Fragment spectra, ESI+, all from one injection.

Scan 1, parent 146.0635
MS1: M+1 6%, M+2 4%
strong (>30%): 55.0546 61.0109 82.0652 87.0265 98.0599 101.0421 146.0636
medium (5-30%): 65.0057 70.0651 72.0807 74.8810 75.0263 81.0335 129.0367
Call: Composition C6H12NOS+; not identified further. Likely class: Sulfoxides. Estimated probability 1.00. Retention 810 s. Collision energy 30.

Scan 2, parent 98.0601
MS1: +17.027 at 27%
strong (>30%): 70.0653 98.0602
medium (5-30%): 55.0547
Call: Composition C5H8NO+; not identified further. May be an in-source fragment. Estimated probability 1.00. Retention 810 s. Collision energy 30.

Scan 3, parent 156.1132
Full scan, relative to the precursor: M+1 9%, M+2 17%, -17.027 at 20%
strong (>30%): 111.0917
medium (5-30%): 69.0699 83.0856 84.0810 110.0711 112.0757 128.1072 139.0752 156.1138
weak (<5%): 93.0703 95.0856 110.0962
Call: Composition C7H14N3O+; not identified further. Likely class: Carboxylic acids and derivatives. Estimated probability 0.98. Retention 811 s. Collision energy 30.

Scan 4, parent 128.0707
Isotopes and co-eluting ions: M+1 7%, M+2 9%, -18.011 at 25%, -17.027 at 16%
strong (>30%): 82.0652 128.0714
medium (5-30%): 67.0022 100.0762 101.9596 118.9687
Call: Composition C6H10NO2+; not identified further. Likely class: Carboxylic acids and derivatives. Estimated probability 0.98. Retention 812 s. Collision energy 30.

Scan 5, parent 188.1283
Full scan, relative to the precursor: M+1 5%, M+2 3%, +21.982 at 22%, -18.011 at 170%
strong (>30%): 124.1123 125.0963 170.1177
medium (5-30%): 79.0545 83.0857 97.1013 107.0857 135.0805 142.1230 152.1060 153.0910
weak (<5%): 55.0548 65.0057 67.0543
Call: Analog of Azelaic acid (O=C(O)CCCCCCCC(=O)O); mass difference -0.9840, +HN -O. 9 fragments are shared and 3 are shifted. Ion C9H18NO3+, neutral C9H17NO3. Treat the relationship as a lead only. Retention 812 s. Collision energy 30.

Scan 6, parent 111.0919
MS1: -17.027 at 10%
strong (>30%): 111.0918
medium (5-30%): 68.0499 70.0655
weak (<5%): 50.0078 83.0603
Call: Composition C6H11N2+; not identified further. Estimated probability 1.00. Retention 813 s. Collision energy 30.

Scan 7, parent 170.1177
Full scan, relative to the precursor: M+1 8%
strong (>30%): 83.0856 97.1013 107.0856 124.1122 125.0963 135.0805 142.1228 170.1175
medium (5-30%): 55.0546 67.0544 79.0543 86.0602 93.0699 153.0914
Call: Composition C9H16NO2+; not identified further. Estimated probability 1.00. Retention 813 s. Collision energy 30.

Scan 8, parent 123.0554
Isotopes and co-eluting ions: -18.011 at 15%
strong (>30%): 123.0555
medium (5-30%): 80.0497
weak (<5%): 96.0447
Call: C6H6N2O, seen as [M+H]+; assigned to Nicotinamide, NC(=O)c1cccnc1. Likely class: Pyridines and derivatives. Estimated probability 0.91. Retention 813 s. Collision energy 30.
Possible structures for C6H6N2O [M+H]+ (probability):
- Nicotinamide, NC(=O)c1cccnc1 0.91
- none of these 0.09

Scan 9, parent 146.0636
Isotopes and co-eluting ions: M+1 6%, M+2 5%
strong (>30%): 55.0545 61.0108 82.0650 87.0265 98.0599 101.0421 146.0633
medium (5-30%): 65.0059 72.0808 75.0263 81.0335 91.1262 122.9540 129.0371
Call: Composition C6H12NOS+; not identified further. Likely class: Sulfoxides. Estimated probability 1.00. Retention 814 s. Collision energy 30.

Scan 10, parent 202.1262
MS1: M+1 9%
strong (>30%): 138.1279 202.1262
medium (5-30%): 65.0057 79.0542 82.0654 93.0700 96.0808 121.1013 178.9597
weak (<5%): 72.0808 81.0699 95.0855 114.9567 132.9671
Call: Formula C10H19NOS, ion [M+H]+. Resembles 9-methanesulfinylnonanenitrile (C(CCC#N)CCCCCS(C)=O) but not peak for peak; possibly an isomer. (Organosulfur compounds > Sulfoxides). Retention 814 s. Collision energy 30.

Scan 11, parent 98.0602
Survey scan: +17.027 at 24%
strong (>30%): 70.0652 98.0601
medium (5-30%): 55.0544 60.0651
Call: Composition C5H8NO+; not identified further. May be an in-source fragment. Estimated probability 0.99. Retention 814 s. Collision energy 30.

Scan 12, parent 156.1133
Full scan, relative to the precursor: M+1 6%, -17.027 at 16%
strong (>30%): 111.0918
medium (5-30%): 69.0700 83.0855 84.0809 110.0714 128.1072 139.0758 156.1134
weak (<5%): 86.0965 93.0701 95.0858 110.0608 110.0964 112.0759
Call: Composition C7H14N3O+; not identified further. Likely class: Carboxylic acids and derivatives. Estimated probability 0.98. Retention 815 s. Collision energy 30.

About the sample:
Organism or sample type: Arabidopsis thaliana
Mass spectrometer: Thermo Q Exactive HF hybrid Orbitrap
Material: plant tissue
Method: HILIC amide, positive mode
Project: Arabidopsis Nit1 knockout metabolomics
